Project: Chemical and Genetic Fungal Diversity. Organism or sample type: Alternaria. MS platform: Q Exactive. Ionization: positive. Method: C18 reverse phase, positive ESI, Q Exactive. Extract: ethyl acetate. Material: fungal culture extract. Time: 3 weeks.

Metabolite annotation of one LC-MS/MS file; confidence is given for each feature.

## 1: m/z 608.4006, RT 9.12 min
58.0652 (I=215) "C3H8N+"
100.1117 (I=173) "C6H14N+"
114.0546 (I=405) "C5H8NO2+"
157.0966 (I=375) "C7H13N2O2+"
194.1170 (I=1000) "C11H16NO2+"
213.1591 (I=127) "C11H21N2O2+"
271.1647 (I=163) "C13H23N2O4+"
453.3057 (I=718) "C23H41N4O5+"
481.3002 (I=569) "C24H41N4O6+"
608.3994 (I=324) "C31H54N5O7+ (precursor)"
What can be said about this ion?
C31H54N5O7+; most likely C31H53N5O7 as [M+H]+. No structure assigned. Class: Peptidomimetics. (p = 0.98).
Chance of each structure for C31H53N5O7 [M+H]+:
- CCC(C)C1NC(=O)C2CCCN2C(=O)C(C(C)CC)OC(=O)CCNC(=O)C(C)N(C)C(=O)C(C(C)CC)N(C)C1=O 0.07
- CCC(C)C1N=C(O)C2CCCN2C(=O)C(CC(C)C)OC(=O)CCN=C(O)C(C)N(C)C(=O)C(C(C)CC)N(C)C1=O 0.06
- something else 0.87

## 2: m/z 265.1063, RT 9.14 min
81.0697 (I=80) "C6H9+"
83.0489 (I=166) "C5H7O+"
95.0854 (I=94) "C7H11+"
139.0386 (I=432) "C7H7O3+"
139.0746 (I=86) "C8H11O2+"
167.0698 (I=81) "C9H11O3+ loss of C5H6O2"
168.0776 (I=1000) "C9H12O3+•"
203.1060 (I=415) "C13H15O2+ loss of CH2O3"
247.0955 (I=133) "C14H15O4+ loss of H2O"
265.1063 (I=557) "C14H17O5+ (precursor)"
Annotation?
The ion is C14H17O5+. (p = 1.00)

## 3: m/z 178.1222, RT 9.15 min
58.0652 (I=169) "C3H8N+"
88.0212 (I=57)
91.0539 (I=76) "C7H7+ loss of C4H9NO"
119.0488 (I=353) "C8H7O+ loss of C3H9N"
150.0909 (I=50) "C9H12NO+ loss of C2H4"
155.9742 (I=53)
160.0386 (I=45)
160.0750 (I=50)
161.0591 (I=57)
178.1220 (I=1000) "C11H16NO+ (precursor)"
Which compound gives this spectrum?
The ion is C11H16NO+. (p = 1.00).
Chance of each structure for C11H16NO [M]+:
- (2-formylphenyl)methyl-trimethylazanium, C[N+](C)(C)Cc1ccccc1C=O 0.16
- trimethyl(phenacyl)azanium, C[N+](C)(C)CC(=O)c1ccccc1 0.09
- (3-formylphenyl)methyl-trimethylazanium, C[N+](C)(C)Cc1cccc(C=O)c1 0.06
- something else 0.69

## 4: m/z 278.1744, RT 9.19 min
67.0542 (I=72) "C5H7+"
81.0697 (I=118) "C6H9+"
93.0696 (I=39) "C7H9+"
95.0852 (I=105) "C7H11+"
107.0852 (I=35) "C8H11+"
109.1009 (I=58) "C8H13+"
140.0338 (I=146) "C6H6NO3+"
154.0494 (I=53) "C7H8NO3+"
208.0962 (I=38) "C11H14NO3+ loss of C5H10"
278.1741 (I=1000) "C16H24NO3+ (precursor)"
What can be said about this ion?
C16H24NO3+; most likely C16H23NO3 as [M+H]+. No structure assigned. (p = 0.99).
Chance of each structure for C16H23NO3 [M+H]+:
- Cordypyridone B, C=CC1(C)CC(C)CC(C)C1c1c(O)ccn(O)c1=O 0.18
- CC1CC(C)C2c3c(ccn(O)c3=O)OC(C)C2(C)C1 0.08
- Asperpyridone A, COn1ccc2c(c1=O)C1C(C)CC(C)CC1C(C)O2 0.04
- Hypocrellutin A, CC1CC(C)C2c3c(ccn(O)c3=O)OC(C)(C1)C2C 0.04
- Methyl pyridoxatin, C=CC1CC(C)CC(C)C1c1c(O)ccn(OC)c1=O 0.03
- something else 0.63

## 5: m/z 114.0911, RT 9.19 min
67.0291 (I=18)
68.0494 (I=16) "C4H6N+ loss of C2H6O"
69.0334 (I=104) "C4H5O+ loss of C2H7N"
69.0698 (I=43) "C5H9+ loss of CH3NO"
70.0650 (I=18) "C4H8N+ loss of C2H4O"
72.0806 (I=60) "C4H10N+ loss of C2H2O"
79.0541 (I=44) "C6H7+ loss of H2O + NH3"
96.0805 (I=47) "C6H10N+ loss of H2O"
97.0648 (I=20) "C6H9O+ loss of NH3"
114.0910 (I=1000) "C6H12NO+ (precursor)"
Annotation?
The ion is C6H12NO+. (p = 1.00)

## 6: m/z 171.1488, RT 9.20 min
55.0544 (I=30) "C4H7+"
72.0442 (I=401) "C3H6NO+ loss of C6H13N"
83.0853 (I=114) "C6H11+ loss of C3H8N2O"
84.0442 (I=103) "C4H6NO+ loss of C5H13N"
89.0707 (I=709) "C3H9N2O+ loss of C6H10"
100.1118 (I=122) "C6H14N+ loss of C3H5NO"
109.1008 (I=18)
111.0436 (I=18)
130.0495 (I=121)
171.1486 (I=1000) "C9H19N2O+ (precursor)"
Annotation?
C9H19N2O+; most likely C9H18N2O as [M+H]+. No structure assigned. (p = 0.93).
Chance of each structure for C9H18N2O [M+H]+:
- 3-Cyclohexyl-1,1-dimethylurea, CN(C)C(=O)NC1CCCCC1 0.14
- something else 0.86

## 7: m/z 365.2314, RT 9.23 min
109.1009 (I=454) "C8H13+"
119.0854 (I=342) "C9H11+"
121.1009 (I=336) "C9H13+"
123.0438 (I=495) "C7H7O2+"
141.0543 (I=355) "C7H9O3+"
147.1165 (I=291) "C11H15+"
189.1633 (I=591) "C14H21+"
306.2782 (I=522)
329.2103 (I=1000) "C21H29O3+ loss of 2 H2O"
347.2210 (I=402) "C21H31O4+ loss of H2O"
Which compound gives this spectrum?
C21H33O5+; most likely C21H32O5 as [M+H]+. No structure assigned. (p = 0.93)

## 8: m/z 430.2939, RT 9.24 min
161.1319 (I=96) "C12H17+"
170.1170 (I=314) "C9H16NO2+ (*c1c(O)c(C(C)CC)n(C)c1O)"
182.1170 (I=268) "C10H16NO2+"
214.1067 (I=1000) "C10H16NO4+"
340.2258 (I=111) "C22H30NO2+ loss of C4H10O2"
358.2364 (I=120) "C22H32NO3+ (*C1C=CC2CC(C)CC(C)C2C1C(=O)c1c(O)c(C(C)CC)n(C)c1O)"
394.2727 (I=167) "C26H36NO2+ loss of 2 H2O"
412.2830 (I=796) "C26H38NO3+ loss of H2O"
413.2863 (I=134)
430.2934 (I=116) "C26H40NO4+ (precursor)"
Identity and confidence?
C26H39NO4, [M+H]+, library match (level 2). SMILES CCC(C)c1c(O)c(C(=O)C2C3C(C)CC(C)CC3C=CC2C2(C)OC2C)c(O)n1C

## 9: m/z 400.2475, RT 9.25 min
105.0696 (I=243) "C8H9+"
107.0852 (I=208) "C8H11+"
145.1008 (I=317) "C11H13+"
156.1014 (I=197) "C8H14NO2+"
196.0963 (I=324) "C10H14NO3+"
200.0912 (I=340) "C9H14NO4+"
201.1632 (I=1000) "C15H21+"
382.2345 (I=182)
382.2734 (I=232)
400.2453 (I=296) "C24H34NO4+ (precursor)"
Which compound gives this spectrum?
C24H34NO4+; most likely C24H33NO4 as [M+H]+. No structure assigned. (p = 0.98).
Chance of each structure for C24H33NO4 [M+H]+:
- CC=CC=CC1C=CC2CC(C)CCC2C1(C)C(=O)C1C(=O)NC(C(C)O)C1=O 0.17
- CC=CC=CC1C=CC2CC(C)CCC2C1(C)C(=O)C1=C(O)C(CO)N(C)C1=O (in silico) 0.07
- something else 0.76

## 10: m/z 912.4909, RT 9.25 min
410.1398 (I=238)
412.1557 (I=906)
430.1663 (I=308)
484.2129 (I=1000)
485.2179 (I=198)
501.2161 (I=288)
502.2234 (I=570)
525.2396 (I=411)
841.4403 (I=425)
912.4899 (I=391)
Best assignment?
Not annotated.

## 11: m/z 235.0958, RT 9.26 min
57.0700 (I=58) "C4H9+"
161.0954 (I=74) "C11H13O+ loss of C2H2O3"
175.0749 (I=141) "C11H11O2+ loss of C2H4O2"
179.1061 (I=77) "C11H15O2+ loss of C2O2"
185.0592 (I=66) "C12H9O2+ loss of CH6O2"
189.0904 (I=161) "C12H13O2+ loss of CH2O2"
191.0698 (I=592) "C11H11O3+ loss of C2H4O"
193.0490 (I=179) "C10H9O4+ loss of C3H6"
217.0852 (I=407) "C13H13O3+ loss of H2O"
235.0957 (I=1000) "C13H15O4+ (precursor)"
Which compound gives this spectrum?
C13H15O4+; most likely C13H14O4 as [M+H]+. No structure assigned. (p = 0.82)

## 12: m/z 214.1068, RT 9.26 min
57.0700 (I=78) "C4H9+"
69.0698 (I=27) "C5H9+"
85.0645 (I=40) "C5H9O+"
86.0961 (I=43) "C5H12N+"
88.0754 (I=65) "C4H10NO+"
95.0853 (I=39) "C7H11+"
140.0339 (I=66) "C6H6NO3+ loss of C4H10O"
172.0964 (I=656) "C8H14NO3+ loss of C2H2O"
196.0962 (I=97) "C10H14NO3+ loss of H2O"
214.1069 (I=1000) "C10H16NO4+ (precursor)"
What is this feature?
The ion is C10H16NO4+. (p = 1.00) Co-elutes with 8, which gives this ion as a fragment: possibly formed in the source.

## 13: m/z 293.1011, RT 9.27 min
201.0905 (I=72) "C13H13O2+ loss of C2H4O4"
211.0749 (I=42) "C14H11O2+ loss of CH6O4"
213.0906 (I=54) "C14H13O2+ loss of CH4O4"
229.0853 (I=232) "C14H13O3+ loss of CH2O2 + H2O"
231.1008 (I=54) "C14H15O3+ loss of CH2O3"
239.0694 (I=63) "C15H11O3+ loss of 3 H2O"
257.0801 (I=1000) "C15H13O4+ loss of 2 H2O"
258.0835 (I=85)
275.0907 (I=351) "C15H15O5+ loss of H2O"
293.1022 (I=37) "C15H17O6+ (precursor)"
What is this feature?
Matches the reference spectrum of Altenuene. Formula C15H16O6, ion [M+H]+, structure COc1cc(O)c2c(c1)C1=CC(O)C(O)CC1(C)OC2=O. No standard was run, so an isomer is possible.

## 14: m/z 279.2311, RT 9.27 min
67.0542 (I=711) "C5H7+"
69.0698 (I=100) "C5H9+"
81.0697 (I=1000) "C6H9+"
95.0853 (I=884) "C7H11+"
109.1009 (I=609) "C8H13+"
121.1009 (I=94) "C9H13+"
123.1165 (I=449) "C9H15+"
137.1322 (I=173) "C10H17+"
149.0229 (I=163)
279.2309 (I=585) "C18H31O2+ (precursor)"
What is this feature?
The ion is C18H31O2+. (p = 1.00)

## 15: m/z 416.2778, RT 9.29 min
58.0653 (I=265)
119.0852 (I=151) "C9H11+"
156.1016 (I=315) "C8H14NO2+"
161.1322 (I=157) "C12H17+"
168.1015 (I=263) "C9H14NO2+"
200.0913 (I=1000) "C9H14NO4+"
214.1070 (I=233) "C10H16NO4+"
380.2574 (I=160) "C25H34NO2+ loss of 2 H2O"
398.2676 (I=842) "C25H36NO3+ loss of H2O"
399.2712 (I=146)
Best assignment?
Level 3: related to the [M+H]+ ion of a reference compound, CCC(C)c1c(O)c(C(=O)C2C3C(C)CC(C)CC3C=CC2C2(C)OC2C)c(O)n1C, with -CH2 (-14.0157 Da). So [M+H]+ of C25H37NO4. Most simply one CH2 fewer (demethylated form or lower homolog), position undetermined. The scaffold is a hypothesis.

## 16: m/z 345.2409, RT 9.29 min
81.0698 (I=308) "C6H9+"
95.0488 (I=1000) "C6H7O+"
102.0911 (I=380)
109.1010 (I=885) "C8H13+"
123.0437 (I=883) "C7H7O2+"
145.1010 (I=304) "C11H13+"
155.0697 (I=471) "C8H11O3+"
189.1632 (I=325) "C14H21+"
295.2053 (I=362) "C21H27O+ loss of CH6O2"
345.2432 (I=404) "C22H33O3+ (precursor)"
Identity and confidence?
The ion is C22H33O3+. (p = 1.00).
Chance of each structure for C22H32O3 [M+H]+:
- Tricycloalternarene 5b, COC1CCC2=C(CC3C(C(C)=CCC=C(C)C)CCC3(C)O2)C1=O 0.08
- Tricycloalternarene 5a, COC1CCC(=O)C2=C1OC1(C)CCC(C(C)=CCC=C(C)C)C1C2 0.06
- something else 0.86

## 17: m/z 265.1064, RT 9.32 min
69.0699 (I=56) "C5H9+"
83.0490 (I=98) "C5H7O+"
95.0852 (I=71) "C7H11+"
139.0386 (I=352) "C7H7O3+"
139.0751 (I=64) "C8H11O2+"
167.0703 (I=82) "C9H11O3+ loss of C5H6O2"
168.0776 (I=1000) "C9H12O3+•"
203.1062 (I=376) "C13H15O2+ loss of CH2O3"
247.0963 (I=114) "C14H15O4+ loss of H2O"
265.1064 (I=583) "C14H17O5+ (precursor)"
Best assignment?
The ion is C14H17O5+. (p = 1.00)

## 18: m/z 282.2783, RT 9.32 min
57.0700 (I=154) "C4H9+"
69.0698 (I=265) "C5H9+"
71.0854 (I=128) "C5H11+"
81.0697 (I=197) "C6H9+"
83.0853 (I=269) "C6H11+"
95.0853 (I=194) "C7H11+"
97.1010 (I=262) "C7H13+"
242.0759 (I=233)
247.2414 (I=143) "C18H31+ loss of H2O + NH3"
282.2783 (I=1000) "C18H36NO+ (precursor)"
Identity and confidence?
The ion is C18H36NO+. (p = 0.99)

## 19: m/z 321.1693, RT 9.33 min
69.0698 (I=910) "C5H9+"
81.0697 (I=770) "C6H9+"
83.0853 (I=1000) "C6H11+"
95.0853 (I=857) "C7H11+"
97.1010 (I=1000) "C7H13+"
109.1010 (I=600) "C8H13+"
121.1008 (I=612) "C9H13+"
163.1112 (I=683) "C11H15O+"
303.1586 (I=588) "C18H23O4+ loss of H2O"
321.1689 (I=735) "C18H25O5+ (precursor)"
Annotation?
Ion formula probably C18H25O5+. (p = 0.63)

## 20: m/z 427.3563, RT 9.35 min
69.0698 (I=582) "C5H9+"
81.0698 (I=236) "C6H9+"
83.0853 (I=1000) "C6H11+"
95.0852 (I=235) "C7H11+"
109.1009 (I=241) "C8H13+"
161.1320 (I=517) "C12H17+"
168.1014 (I=288)
214.1069 (I=771)
410.2661 (I=242)
427.3571 (I=987) "C29H47O2+ (precursor)"
Identity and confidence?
The ion is C29H47O2+. Class: Steroids and steroid derivatives. (p = 0.99)
